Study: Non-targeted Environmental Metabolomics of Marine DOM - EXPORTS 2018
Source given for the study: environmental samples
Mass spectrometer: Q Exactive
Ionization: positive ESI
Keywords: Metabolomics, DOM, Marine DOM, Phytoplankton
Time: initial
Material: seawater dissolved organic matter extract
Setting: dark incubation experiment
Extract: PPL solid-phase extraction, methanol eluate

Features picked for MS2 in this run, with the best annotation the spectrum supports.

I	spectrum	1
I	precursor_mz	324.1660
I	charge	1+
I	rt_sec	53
84.0446: 30 C4H6NO+; 84.0810: 23 C5H10N+; 85.0287: 21 C4H5O2+; 87.0441: 31 C4H7O2+
88.0760: 23 C4H10NO+; 97.0286: 19 C5H5O2+; 98.0601: 36 C5H8NO+; 116.0707: 18 C5H10NO2+
118.0865: 22 C5H12NO2+; 123.0439: 18 C7H7O2+; 130.0865: 100 C6H12NO2+; 144.1019: 27 C7H14NO2+
146.0815: 64 C6H12NO3+; 160.0970: 85 C7H14NO3+; 178.1075: 24 C7H16NO4+; 274.1288: 30 C12H20NO6+
278.1121: 18; 280.1664: 38; 292.1394: 100 C12H22NO7+; 306.1088: 37
306.1548: 52 C13H24NO7+; 307.0943: 22
ID: Composition C13H26NO8+; not identified further. Likely class: Organooxygen compounds.

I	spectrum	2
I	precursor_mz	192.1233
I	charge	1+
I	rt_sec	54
84.0445: 28 C4H6NO+; 86.0602: 15 C4H8NO+; 87.0440: 7 C4H7O2+; 88.0758: 19 C4H10NO+
97.0649: 10 C6H9O+; 98.0601: 34 C5H8NO+; 100.0757: 16 C5H10NO+; 102.0550: 16 C4H8NO2+
112.0758: 14 C6H10NO+; 113.0597: 13 C6H9O2+; 114.0915: 7 C6H12NO+; 118.0499: 6 C4H8NO3+
118.0863: 100 C5H12NO2+; 128.0191: 7; 128.0706: 16 C6H10NO2+; 130.0863: 6 C6H12NO2+
142.0863: 16 C7H12NO2+; 160.0969: 79 C7H14NO3+; 174.0759: 6; 174.1127: 32 C8H16NO3+
174.1488: 6; 192.1221: 56 C8H18NO4+ precursor
ID: Composition C8H18NO4+; not identified further. Likely class: Organooxygen compounds.

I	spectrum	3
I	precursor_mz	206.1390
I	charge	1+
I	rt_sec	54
81.0337: 9 C5H5O+; 85.0650: 31 C5H9O+; 86.0602: 10 C4H8NO+; 88.0758: 80 C4H10NO+
97.0285: 17 C5H5O2+; 98.0601: 16 C5H8NO+; 99.0442: 14 C5H7O2+; 100.0757: 18 C5H10NO+
112.0758: 25 C6H10NO+; 113.0598: 100 C6H9O2+; 114.0550: 16; 116.0706: 11 C5H10NO2+
126.0551: 11 C6H8NO2+; 128.0706: 11 C6H10NO2+; 132.1020: 38 C6H14NO2+; 142.0861: 8 C7H12NO2+
156.0653: 12; 156.1021: 12 C8H14NO2+; 174.0769: 9; 174.1126: 72 C8H16NO3+
188.1281: 12 C9H18NO3+; 206.1385: 84 C9H20NO4+ precursor
ID: Composition C9H20NO4+; not identified further.

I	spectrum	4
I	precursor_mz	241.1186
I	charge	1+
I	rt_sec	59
124.0761: 1 C7H10NO+; 152.0709: 2 C8H10NO2+; 163.0870: 2 C9H11N2O+; 167.0820: 2 C8H11N2O2+
177.0665: 2 C9H9N2O2+; 178.0861: 3 C10H12NO2+; 179.0818: 3 C9H11N2O2+; 180.1018: 1 C10H14NO2+
181.0960: 2; 182.0814: 2 C9H12NO3+; 195.0763: 4 C9H11N2O3+; 195.1129: 7 C10H15N2O2+
196.0943: 3; 197.1284: 1 C10H17N2O2+; 205.0980: 2 C11H13N2O2+; 206.0811: 2 C11H12NO3+
209.0918: 2 C10H13N2O3+; 223.0729: 7; 223.1078: 10 C11H15N2O3+; 224.0565: 2
224.0905: 6; 241.1190: 100 C11H17N2O4+ precursor
ID: Composition C11H17N2O4+; not identified further.

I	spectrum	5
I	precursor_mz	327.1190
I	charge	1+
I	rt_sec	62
111.0442: 23 C6H7O2+; 194.0811: 5 C10H12NO3+; 220.0963: 6 C12H14NO3+; 246.0766: 4 C13H12NO4+
247.1081: 5 C13H15N2O3+; 249.0867: 5 C12H13N2O4+; 251.0269: 5; 253.0827: 13 C11H13N2O5+
263.1030: 14 C13H15N2O4+; 264.0868: 6 C13H14NO5+; 265.1189: 10 C13H17N2O4+; 267.0995: 6
273.0866: 7 C14H13N2O4+; 281.1134: 14 C13H17N2O5+; 291.0973: 20 C14H15N2O5+; 291.1341: 7
292.0830: 6; 309.0703: 5; 309.1086: 41 C14H17N2O6+; 309.1471: 12
310.0942: 11; 327.1191: 100 C14H19N2O7+ precursor
ID: Ion C14H19N2O7+, likely [M+H]+ of C14H18N2O7; structure open.
